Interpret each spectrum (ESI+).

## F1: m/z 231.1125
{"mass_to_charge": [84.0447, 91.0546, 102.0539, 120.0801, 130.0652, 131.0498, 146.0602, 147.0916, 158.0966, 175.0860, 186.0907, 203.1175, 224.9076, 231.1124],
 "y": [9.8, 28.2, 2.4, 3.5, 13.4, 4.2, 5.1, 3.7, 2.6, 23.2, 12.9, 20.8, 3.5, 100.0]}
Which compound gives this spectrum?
Composition C13H15N2O2+; not identified further. Estimated probability 0.99. Elutes at 2.4 min.
Peak formulas, by exact mass: m/z 84.0447 C4H6NO+ | m/z 91.0546 C7H7+ | m/z 120.0801 C8H10N+ | m/z 130.0652 C9H8N+ | m/z 131.0498 C9H7O+ | m/z 146.0602 C9H8NO+ | m/z 147.0916 C9H11N2+ | m/z 158.0966 C11H12N+ | m/z 175.0860 C10H11N2O+ | m/z 186.0907 C12H12NO+ | m/z 203.1175 C12H15N2O+ | m/z 231.1124 precursor
Candidates, with the chance of each: 0.12 3-benzyl-6-(2-hydroxyethyl)piperazine-2,5-dione, O=C1NC(Cc2ccccc2)C(=O)NC1CCO as [M+H-H2O]+ | 0.06 O=C1NC2CCC(=O)N2C1Cc1ccccc1 as [M+H]+ | 0.82 not listed

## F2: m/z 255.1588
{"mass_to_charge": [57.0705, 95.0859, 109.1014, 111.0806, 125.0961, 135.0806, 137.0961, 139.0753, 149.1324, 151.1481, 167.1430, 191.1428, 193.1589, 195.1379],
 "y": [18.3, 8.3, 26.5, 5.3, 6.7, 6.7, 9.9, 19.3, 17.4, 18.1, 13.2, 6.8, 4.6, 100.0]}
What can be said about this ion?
Ion C14H23O4+, likely [M+H]+ of C14H22O4; structure open. Estimated probability 0.91. Elutes at 4.1 min.
Peak formulas, by exact mass: m/z 57.0705 C4H9+ | m/z 95.0859 C7H11+ | m/z 109.1014 C8H13+ | m/z 111.0806 C7H11O+ | m/z 125.0961 C8H13O+ | m/z 135.0806 C9H11O+ | m/z 137.0961 C9H13O+ | m/z 139.0753 C8H11O2+ | m/z 149.1324 C11H17+ | m/z 151.1481 C11H19+ | m/z 167.1430 C11H19O+ | m/z 191.1428 C13H19O+ | m/z 193.1589 C13H21O+ | m/z 195.1379 C12H19O2+

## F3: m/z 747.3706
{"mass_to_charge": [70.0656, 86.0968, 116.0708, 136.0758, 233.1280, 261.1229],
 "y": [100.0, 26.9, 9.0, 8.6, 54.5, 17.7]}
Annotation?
Composition C39H51N6O9+; not identified further. Estimated probability 0.98. Elutes at 3.3 min.
Peak formulas, by exact mass: m/z 70.0656 C4H8N+ | m/z 86.0968 C5H12N+ | m/z 116.0708 C5H10NO2+ | m/z 136.0758 C8H10NO+ | m/z 233.1280 C13H17N2O2+ | m/z 261.1229 C14H17N2O3+

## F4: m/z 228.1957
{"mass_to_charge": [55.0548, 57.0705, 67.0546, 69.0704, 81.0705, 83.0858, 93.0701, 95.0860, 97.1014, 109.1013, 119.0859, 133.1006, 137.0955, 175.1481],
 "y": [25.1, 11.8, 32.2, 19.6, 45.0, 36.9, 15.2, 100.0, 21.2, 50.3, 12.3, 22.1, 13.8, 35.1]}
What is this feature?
Composition C13H26NO2+; not identified further. Estimated probability 1.00. Elutes at 4.0 min.
Peak formulas, by exact mass: m/z 55.0548 C4H7+ | m/z 57.0705 C4H9+ | m/z 67.0546 C5H7+ | m/z 69.0704 C5H9+ | m/z 81.0705 C6H9+ | m/z 83.0858 C6H11+ | m/z 93.0701 C7H9+ | m/z 95.0860 C7H11+ | m/z 97.1014 C7H13+ | m/z 109.1013 C8H13+ | m/z 119.0859 C9H11+ | m/z 133.1006 C10H13+ | m/z 175.1481 C13H19+

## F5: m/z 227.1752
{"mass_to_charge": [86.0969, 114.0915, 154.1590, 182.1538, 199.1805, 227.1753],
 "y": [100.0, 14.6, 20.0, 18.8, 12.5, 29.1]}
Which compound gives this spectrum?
Composition C12H23N2O2+; not identified further. Estimated probability 1.00. Elutes at 2.7 min.
Peak formulas, by exact mass: m/z 86.0969 C5H12N+ | m/z 114.0915 C6H12NO+ | m/z 154.1590 C10H20N+ | m/z 182.1538 C11H20NO+ | m/z 199.1805 C11H23N2O+ | m/z 227.1753 precursor

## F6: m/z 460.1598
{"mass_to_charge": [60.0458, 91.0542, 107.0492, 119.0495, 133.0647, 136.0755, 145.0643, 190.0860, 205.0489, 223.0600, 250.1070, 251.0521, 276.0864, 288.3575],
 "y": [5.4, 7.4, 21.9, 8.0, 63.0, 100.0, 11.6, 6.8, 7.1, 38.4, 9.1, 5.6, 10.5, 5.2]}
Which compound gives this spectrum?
Tentative composition C23H26NO9+. Estimated probability 0.54. Elutes at 2.8 min.
Peak formulas, by exact mass: m/z 91.0542 C7H7+ | m/z 107.0492 C7H7O+ | m/z 119.0495 C8H7O+ | m/z 133.0647 C9H9O+ | m/z 136.0755 C8H10NO+ | m/z 145.0643 C10H9O+ | m/z 190.0860 C11H12NO2+ | m/z 205.0489 C11H9O4+ | m/z 223.0600 C11H11O5+ | m/z 250.1070 C13H16NO4+ | m/z 276.0864 C14H14NO5+

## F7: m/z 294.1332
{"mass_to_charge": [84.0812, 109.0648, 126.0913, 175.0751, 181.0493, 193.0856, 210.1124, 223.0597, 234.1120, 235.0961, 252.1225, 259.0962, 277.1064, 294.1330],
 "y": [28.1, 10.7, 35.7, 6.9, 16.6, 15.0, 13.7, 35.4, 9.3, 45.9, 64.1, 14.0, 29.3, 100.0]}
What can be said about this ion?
Composition C15H20NO5+; not identified further. Estimated probability 1.00. Elutes at 3.0 min.
Peak formulas, by exact mass: m/z 84.0812 C5H10N+ | m/z 109.0648 C7H9O+ | m/z 126.0913 C7H12NO+ | m/z 175.0751 C11H11O2+ | m/z 181.0493 C9H9O4+ | m/z 193.0856 C11H13O3+ | m/z 210.1124 C11H16NO3+ | m/z 223.0597 C11H11O5+ | m/z 234.1120 C13H16NO3+ | m/z 235.0961 C13H15O4+ | m/z 252.1225 C13H18NO4+ | m/z 259.0962 C15H15O4+ | m/z 277.1064 C15H17O5+ | m/z 294.1330 precursor

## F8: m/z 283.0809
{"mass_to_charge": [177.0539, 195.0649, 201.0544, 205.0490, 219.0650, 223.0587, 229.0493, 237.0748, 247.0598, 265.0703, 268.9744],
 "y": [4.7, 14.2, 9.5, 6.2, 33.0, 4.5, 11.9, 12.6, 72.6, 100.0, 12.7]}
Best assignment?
Ion C13H15O7+, likely [M+H]+ of C13H14O7; structure open. Estimated probability 0.96. Elutes at 3.2 min.
Peak formulas, by exact mass: m/z 177.0539 C10H9O3+ | m/z 195.0649 C10H11O4+ | m/z 201.0544 C12H9O3+ | m/z 205.0490 C11H9O4+ | m/z 219.0650 C12H11O4+ | m/z 229.0493 C13H9O4+ | m/z 247.0598 C13H11O5+ | m/z 265.0703 C13H13O6+

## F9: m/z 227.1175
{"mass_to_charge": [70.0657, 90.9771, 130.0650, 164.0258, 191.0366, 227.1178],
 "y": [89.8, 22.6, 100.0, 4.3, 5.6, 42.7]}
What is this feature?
Composition C14H15N2O+; not identified further. Estimated probability 0.99. Elutes at 3.4 min.
Peak formulas, by exact mass: m/z 70.0657 C4H8N+ | m/z 130.0650 C9H8N+ | m/z 227.1178 precursor

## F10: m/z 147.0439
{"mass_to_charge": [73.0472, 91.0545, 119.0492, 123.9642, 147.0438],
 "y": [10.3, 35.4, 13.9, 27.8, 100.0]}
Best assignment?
Composition C9H7O2+; not identified further. Estimated probability 1.00. Elutes at 4.0 min.
Peak formulas, by exact mass: m/z 91.0545 C7H7+ | m/z 119.0492 C8H7O+ | m/z 147.0438 precursor

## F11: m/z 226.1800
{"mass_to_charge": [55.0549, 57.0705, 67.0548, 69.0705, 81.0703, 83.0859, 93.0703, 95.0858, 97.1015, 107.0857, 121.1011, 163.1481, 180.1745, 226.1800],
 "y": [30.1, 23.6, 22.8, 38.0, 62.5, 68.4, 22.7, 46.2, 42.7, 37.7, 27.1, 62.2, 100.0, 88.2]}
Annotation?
Composition C13H24NO2+; not identified further. Estimated probability 1.00. Elutes at 3.7 min.
Peak formulas, by exact mass: m/z 55.0549 C4H7+ | m/z 57.0705 C4H9+ | m/z 67.0548 C5H7+ | m/z 69.0705 C5H9+ | m/z 81.0703 C6H9+ | m/z 83.0859 C6H11+ | m/z 93.0703 C7H9+ | m/z 95.0858 C7H11+ | m/z 97.1015 C7H13+ | m/z 107.0857 C8H11+ | m/z 121.1011 C9H13+ | m/z 163.1481 C12H19+ | m/z 180.1745 C12H22N+ | m/z 226.1800 precursor

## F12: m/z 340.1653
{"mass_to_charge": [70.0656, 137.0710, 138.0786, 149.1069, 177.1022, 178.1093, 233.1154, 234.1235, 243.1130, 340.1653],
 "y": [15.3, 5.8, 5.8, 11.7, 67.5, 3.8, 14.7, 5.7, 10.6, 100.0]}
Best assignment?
Composition C19H22N3O3+; not identified further. Estimated probability 0.96. Elutes at 2.7 min.
Peak formulas, by exact mass: m/z 70.0656 C4H8N+ | m/z 137.0710 C7H9N2O+ | m/z 149.1069 C9H13N2+ | m/z 177.1022 C10H13N2O+ | m/z 233.1154 C12H15N3O2+• | m/z 234.1235 C12H16N3O2+ | m/z 243.1130 C14H15N2O2+ | m/z 340.1653 precursor

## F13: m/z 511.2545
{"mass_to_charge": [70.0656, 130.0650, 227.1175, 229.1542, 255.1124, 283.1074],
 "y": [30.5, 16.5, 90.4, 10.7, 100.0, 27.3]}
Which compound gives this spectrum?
Ion C27H35N4O6+, likely [M+H]+ of C27H34N4O6; structure open. Estimated probability 0.96. Elutes at 3.4 min.
Peak formulas, by exact mass: m/z 70.0656 C4H8N+ | m/z 130.0650 C9H8N+ | m/z 227.1175 C14H15N2O+ | m/z 229.1542 C11H21N2O3+ | m/z 255.1124 C15H15N2O2+ | m/z 283.1074 C16H15N2O3+

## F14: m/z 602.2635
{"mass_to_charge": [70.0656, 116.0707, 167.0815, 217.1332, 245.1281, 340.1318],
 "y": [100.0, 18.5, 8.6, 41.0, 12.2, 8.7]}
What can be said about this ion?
Ion C29H40N5O7S+, likely [M+H]+ of C29H39N5O7S; structure open. Estimated probability 0.99. Elutes at 2.9 min.
Peak formulas, by exact mass: m/z 70.0656 C4H8N+ | m/z 116.0707 C5H10NO2+ | m/z 167.0815 C8H11N2O2+ | m/z 217.1332 C13H17N2O+ | m/z 245.1281 C14H17N2O2+ | m/z 340.1318 C15H22N3O4S+
Candidates for C29H39N5O7S [M+H]+, with the chance of each: 0.21 CSCCC(NC(=O)C1CCC(=O)N1)C(=O)N1CCCC1C(=O)NC(Cc1ccccc1)C(=O)N1CCCC1C(=O)O (in silico) | 0.79 not listed

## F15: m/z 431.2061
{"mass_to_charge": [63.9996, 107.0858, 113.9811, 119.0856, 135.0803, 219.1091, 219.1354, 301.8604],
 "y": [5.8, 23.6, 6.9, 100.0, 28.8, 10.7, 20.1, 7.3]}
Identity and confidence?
Composition C24H31O7+; not identified further. Estimated probability 0.98. Elutes at 3.8 min.
Peak formulas, by exact mass: m/z 107.0858 C8H11+ | m/z 119.0856 C9H11+ | m/z 135.0803 C9H11O+

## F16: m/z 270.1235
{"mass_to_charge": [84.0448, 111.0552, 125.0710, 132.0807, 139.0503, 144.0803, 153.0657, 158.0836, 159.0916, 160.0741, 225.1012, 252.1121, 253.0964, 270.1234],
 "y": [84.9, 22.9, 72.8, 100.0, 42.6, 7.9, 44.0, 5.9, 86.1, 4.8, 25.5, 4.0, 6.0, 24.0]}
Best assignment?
Composition C15H16N3O2+; not identified further. Estimated probability 0.98. Elutes at 2.6 min.
Peak formulas, by exact mass: m/z 84.0448 C4H6NO+ | m/z 111.0552 C5H7N2O+ | m/z 125.0710 C6H9N2O+ | m/z 132.0807 C9H10N+ | m/z 139.0503 C6H7N2O2+ | m/z 144.0803 C10H10N+ | m/z 153.0657 C7H9N2O2+ | m/z 159.0916 C10H11N2+ | m/z 253.0964 C15H13N2O2+ | m/z 270.1234 precursor

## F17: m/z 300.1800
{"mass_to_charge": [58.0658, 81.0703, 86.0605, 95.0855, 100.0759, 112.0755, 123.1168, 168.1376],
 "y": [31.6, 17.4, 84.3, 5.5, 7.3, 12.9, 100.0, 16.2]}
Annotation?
Composition C15H26NO5+; not identified further. Estimated probability 1.00. Elutes at 3.5 min.
Peak formulas, by exact mass: m/z 58.0658 C3H8N+ | m/z 81.0703 C6H9+ | m/z 86.0605 C4H8NO+ | m/z 95.0855 C7H11+ | m/z 100.0759 C5H10NO+ | m/z 112.0755 C6H10NO+ | m/z 123.1168 C9H15+ | m/z 168.1376 C10H18NO+

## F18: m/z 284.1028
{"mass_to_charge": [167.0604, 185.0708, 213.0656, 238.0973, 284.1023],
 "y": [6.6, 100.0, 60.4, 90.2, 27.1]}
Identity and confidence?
Ion C15H14N3O3+, likely [M+H]+ of C15H13N3O3; structure open. Estimated probability 1.00. Elutes at 3.9 min.
Peak formulas, by exact mass: m/z 167.0604 C11H7N2+ | m/z 185.0708 C11H9N2O+ | m/z 213.0656 C12H9N2O2+ | m/z 238.0973 C14H12N3O+ | m/z 284.1023 precursor
Candidates for C15H13N3O3 [M+H]+, with the chance of each: 0.29 2-(9H-pyrido[3,4-b]indole-3-carbonylamino)propanoic acid, CC(NC(=O)c1cc2c(cn1)[nH]c1ccccc12)C(=O)O | 0.15 CC(NC(=O)c1nccc2c1[nH]c1ccccc12)C(=O)O (in silico) | 0.56 not listed

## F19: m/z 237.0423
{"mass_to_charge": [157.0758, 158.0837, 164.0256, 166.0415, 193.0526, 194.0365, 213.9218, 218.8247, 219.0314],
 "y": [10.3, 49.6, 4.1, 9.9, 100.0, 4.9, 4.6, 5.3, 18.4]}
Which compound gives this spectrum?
Composition C11H10ClN2O2+; not identified further. Estimated probability 1.00. Elutes at 3.6 min.
Peak formulas, by exact mass: m/z 157.0758 C10H9N2+ | m/z 158.0837 C10H10N2+• | m/z 164.0256 C9H7ClN+ | m/z 166.0415 C9H9ClN+ | m/z 193.0526 C10H10ClN2+ | m/z 194.0365 C10H9ClNO+ | m/z 219.0314 C11H8ClN2O+

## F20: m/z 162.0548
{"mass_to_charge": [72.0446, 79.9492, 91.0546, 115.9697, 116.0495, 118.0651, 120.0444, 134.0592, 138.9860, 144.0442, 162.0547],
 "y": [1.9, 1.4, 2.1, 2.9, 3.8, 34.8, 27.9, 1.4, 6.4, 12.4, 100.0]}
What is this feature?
Composition C9H8NO2+; not identified further. Estimated probability 1.00. Elutes at 2.3 min.
Peak formulas, by exact mass: m/z 91.0546 C7H7+ | m/z 116.0495 C8H6N+ | m/z 118.0651 C8H8N+ | m/z 120.0444 C7H6NO+ | m/z 134.0592 C8H8NO+ | m/z 144.0442 C9H6NO+ | m/z 162.0547 precursor

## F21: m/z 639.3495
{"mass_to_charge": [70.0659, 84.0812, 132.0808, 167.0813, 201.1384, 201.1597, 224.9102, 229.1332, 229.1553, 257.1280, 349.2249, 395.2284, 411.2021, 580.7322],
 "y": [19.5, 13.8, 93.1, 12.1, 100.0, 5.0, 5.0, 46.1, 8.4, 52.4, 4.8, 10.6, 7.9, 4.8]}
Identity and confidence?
Ion C33H47N6O7+, likely [M+H]+ of C33H46N6O7; structure open. Estimated probability 0.96. Elutes at 2.5 min.
Peak formulas, by exact mass: m/z 70.0659 C4H8N+ | m/z 84.0812 C5H10N+ | m/z 132.0808 C9H10N+ | m/z 167.0813 C8H11N2O2+ | m/z 201.1384 C13H17N2+ | m/z 201.1597 C10H21N2O2+ | m/z 229.1332 C14H17N2O+ | m/z 229.1553 C11H21N2O3+ | m/z 257.1280 C15H17N2O2+ | m/z 395.2284 C19H31N4O5+ | m/z 411.2021 C22H27N4O4+

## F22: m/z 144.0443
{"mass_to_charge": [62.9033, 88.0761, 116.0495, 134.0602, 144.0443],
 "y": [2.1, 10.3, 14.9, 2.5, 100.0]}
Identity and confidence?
Ion C9H6NO+, likely [M+H]+ of C9H5NO; structure open. Estimated probability 0.90. Elutes at 2.3 min.
Peak formulas, by exact mass: m/z 116.0495 C8H6N+ | m/z 144.0443 precursor

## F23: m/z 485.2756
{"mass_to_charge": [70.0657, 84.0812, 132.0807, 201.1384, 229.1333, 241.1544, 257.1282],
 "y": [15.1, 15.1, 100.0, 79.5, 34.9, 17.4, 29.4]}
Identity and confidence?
Composition C26H37N4O5+; not identified further. Estimated probability 0.92. Elutes at 2.5 min.
Peak formulas, by exact mass: m/z 70.0657 C4H8N+ | m/z 84.0812 C5H10N+ | m/z 132.0807 C9H10N+ | m/z 201.1384 C13H17N2+ | m/z 229.1333 C14H17N2O+ | m/z 241.1544 C12H21N2O3+ | m/z 257.1282 C15H17N2O2+

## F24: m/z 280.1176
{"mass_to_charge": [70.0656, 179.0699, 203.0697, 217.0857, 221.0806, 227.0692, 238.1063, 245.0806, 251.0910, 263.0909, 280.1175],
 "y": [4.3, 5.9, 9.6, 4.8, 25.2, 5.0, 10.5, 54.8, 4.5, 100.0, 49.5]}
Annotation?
Composition C14H18NO5+; not identified further. Estimated probability 1.00. Elutes at 3.0 min.
Peak formulas, by exact mass: m/z 70.0656 C4H8N+ | m/z 179.0699 C10H11O3+ | m/z 203.0697 C12H11O3+ | m/z 217.0857 C13H13O3+ | m/z 221.0806 C12H13O4+ | m/z 245.0806 C14H13O4+ | m/z 251.0910 C13H15O5+ | m/z 263.0909 C14H15O5+ | m/z 280.1175 precursor

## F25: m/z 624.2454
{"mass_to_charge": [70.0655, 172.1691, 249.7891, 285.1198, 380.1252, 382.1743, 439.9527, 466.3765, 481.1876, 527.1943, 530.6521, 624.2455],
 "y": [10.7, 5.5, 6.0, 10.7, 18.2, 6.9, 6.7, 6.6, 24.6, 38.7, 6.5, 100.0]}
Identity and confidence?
Ion C29H39N5NaO7S+, likely [M+Na]+ of C29H39N5O7S; structure open. Estimated probability 0.94. Elutes at 2.9 min.
Peak formulas, by exact mass: m/z 70.0655 C4H8N+ | m/z 172.1691 C10H22NO+ | m/z 285.1198 C11H17N4O5+ | m/z 481.1876 C23H30N4NaO4S+ | m/z 527.1943 C24H32N4NaO6S+ | m/z 624.2455 precursor
Candidates for C29H39N5O7S [M+Na]+, with the chance of each: 0.12 CSCCC(NC(=O)C1CCC(=O)N1)C(=O)N1CCCC1C(=O)NC(Cc1ccccc1)C(=O)N1CCCC1C(=O)O (in silico) | 0.88 not listed

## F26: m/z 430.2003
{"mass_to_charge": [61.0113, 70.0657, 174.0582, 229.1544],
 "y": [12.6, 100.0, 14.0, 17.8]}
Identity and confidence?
Ion C19H32N3O6S+, likely [M+H]+ of C19H31N3O6S; structure open. Estimated probability 0.97. Elutes at 3.1 min.
Peak formulas, by exact mass: m/z 61.0113 C2H5S+ | m/z 70.0657 C4H8N+ | m/z 174.0582 C7H12NO2S+ | m/z 229.1544 C11H21N2O3+

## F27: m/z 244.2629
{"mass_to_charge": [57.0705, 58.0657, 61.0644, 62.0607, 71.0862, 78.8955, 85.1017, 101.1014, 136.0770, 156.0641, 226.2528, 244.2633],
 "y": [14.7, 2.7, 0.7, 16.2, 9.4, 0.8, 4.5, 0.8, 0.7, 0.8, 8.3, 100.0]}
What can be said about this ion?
Ion C15H34NO+, likely [M+H]+ of C15H33NO; structure open. Estimated probability 0.96. Elutes at 4.0 min.
Peak formulas, by exact mass: m/z 57.0705 C4H9+ | m/z 58.0657 C3H8N+ | m/z 61.0644 C3H9O+ | m/z 62.0607 C2H8NO+ | m/z 71.0862 C5H11+ | m/z 85.1017 C6H13+ | m/z 226.2528 C15H32N+ | m/z 244.2633 precursor
Candidates for C15H33NO [M+H]+, with the chance of each: 0.15 2-(tridecan-2-ylamino)ethanol, CCCCCCCCCCCC(C)NCCO | 0.85 not listed

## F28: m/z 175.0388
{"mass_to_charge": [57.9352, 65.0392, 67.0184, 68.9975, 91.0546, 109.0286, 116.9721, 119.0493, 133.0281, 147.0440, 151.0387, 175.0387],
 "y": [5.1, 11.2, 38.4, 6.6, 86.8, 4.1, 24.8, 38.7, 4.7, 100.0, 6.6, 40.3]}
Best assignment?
Composition C10H7O3+; not identified further. Estimated probability 1.00. Elutes at 4.0 min.
Peak formulas, by exact mass: m/z 67.0184 C4H3O+ | m/z 68.9975 C3HO2+ | m/z 91.0546 C7H7+ | m/z 109.0286 C6H5O2+ | m/z 119.0493 C8H7O+ | m/z 133.0281 C8H5O2+ | m/z 147.0440 C9H7O2+ | m/z 175.0387 precursor

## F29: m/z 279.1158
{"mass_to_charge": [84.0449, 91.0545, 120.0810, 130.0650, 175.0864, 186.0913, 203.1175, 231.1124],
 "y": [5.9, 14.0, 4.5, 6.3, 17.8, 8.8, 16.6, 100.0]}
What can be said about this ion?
Ion C14H19N2O2S+, likely [M+H]+ of C14H18N2O2S; structure open. Estimated probability 1.00. Elutes at 2.4 min.
Peak formulas, by exact mass: m/z 84.0449 C4H6NO+ | m/z 91.0545 C7H7+ | m/z 120.0810 C8H10N+ | m/z 130.0650 C9H8N+ | m/z 175.0864 C10H11N2O+ | m/z 186.0913 C12H12NO+ | m/z 203.1175 C12H15N2O+ | m/z 231.1124 C13H15N2O2+
Candidates for C14H18N2O2S [M+H]+, with the chance of each: 0.21 3-benzyl-6-(2-methylsulfanylethyl)piperazine-2,5-dione, CSCCC1NC(=O)C(Cc2ccccc2)NC1=O (in silico) | 0.79 not listed

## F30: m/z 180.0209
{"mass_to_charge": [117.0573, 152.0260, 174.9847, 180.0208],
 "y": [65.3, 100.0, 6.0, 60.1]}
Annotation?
Ion C9H7ClNO+, likely [M+H]+ of C9H6ClNO; structure open. Estimated probability 0.94. Elutes at 3.2 min.
Peak formulas, by exact mass: m/z 117.0573 C8H7N+• | m/z 152.0260 C8H7ClN+ | m/z 180.0208 precursor

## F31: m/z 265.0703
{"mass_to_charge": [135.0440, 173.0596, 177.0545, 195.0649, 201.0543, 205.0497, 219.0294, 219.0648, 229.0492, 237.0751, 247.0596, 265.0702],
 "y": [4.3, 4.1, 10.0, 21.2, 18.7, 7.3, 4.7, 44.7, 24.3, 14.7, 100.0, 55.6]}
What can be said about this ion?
Composition C13H13O6+; not identified further. Estimated probability 1.00. Elutes at 3.2 min.
Peak formulas, by exact mass: m/z 135.0440 C8H7O2+ | m/z 173.0596 C11H9O2+ | m/z 177.0545 C10H9O3+ | m/z 195.0649 C10H11O4+ | m/z 201.0543 C12H9O3+ | m/z 205.0497 C11H9O4+ | m/z 219.0294 C11H7O5+ | m/z 219.0648 C12H11O4+ | m/z 229.0492 C13H9O4+ | m/z 237.0751 C12H13O5+ | m/z 247.0596 C13H11O5+ | m/z 265.0702 precursor

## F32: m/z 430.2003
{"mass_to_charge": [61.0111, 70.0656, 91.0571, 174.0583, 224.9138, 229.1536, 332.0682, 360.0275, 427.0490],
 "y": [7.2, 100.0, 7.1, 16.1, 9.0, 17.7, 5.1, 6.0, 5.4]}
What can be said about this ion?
Ion C19H32N3O6S+, likely [M+H]+ of C19H31N3O6S; structure open. Estimated probability 0.95. Elutes at 2.7 min.
Peak formulas, by exact mass: m/z 61.0111 C2H5S+ | m/z 70.0656 C4H8N+ | m/z 91.0571 C4H11S+ | m/z 174.0583 C7H12NO2S+

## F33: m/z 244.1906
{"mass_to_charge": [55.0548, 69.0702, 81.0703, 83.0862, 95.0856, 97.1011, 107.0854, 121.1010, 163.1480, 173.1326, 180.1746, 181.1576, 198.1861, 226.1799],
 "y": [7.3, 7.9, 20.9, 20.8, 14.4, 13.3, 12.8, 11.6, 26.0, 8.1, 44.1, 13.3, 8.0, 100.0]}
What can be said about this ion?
Ion C13H26NO3+, likely [M+H]+ of C13H25NO3; structure open. Estimated probability 0.97. Elutes at 3.7 min.
Peak formulas, by exact mass: m/z 55.0548 C4H7+ | m/z 69.0702 C5H9+ | m/z 81.0703 C6H9+ | m/z 83.0862 C6H11+ | m/z 95.0856 C7H11+ | m/z 97.1011 C7H13+ | m/z 107.0854 C8H11+ | m/z 121.1010 C9H13+ | m/z 163.1480 C12H19+ | m/z 173.1326 C13H17+ | m/z 180.1746 C12H22N+ | m/z 198.1861 C12H24NO+ | m/z 226.1799 C13H24NO2+
Candidates for C13H25NO3 [M+H]+, with the chance of each: 0.21 13-amino-13-oxotridecanoic acid, NC(=O)CCCCCCCCCCCC(=O)O (in silico) | 0.79 not listed

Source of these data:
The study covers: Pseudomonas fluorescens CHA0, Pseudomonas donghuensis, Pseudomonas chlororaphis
Mass spectrometer: Q Exactive HF
Preparation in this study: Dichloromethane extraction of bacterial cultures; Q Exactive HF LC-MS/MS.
Extract: dichloromethane
Study: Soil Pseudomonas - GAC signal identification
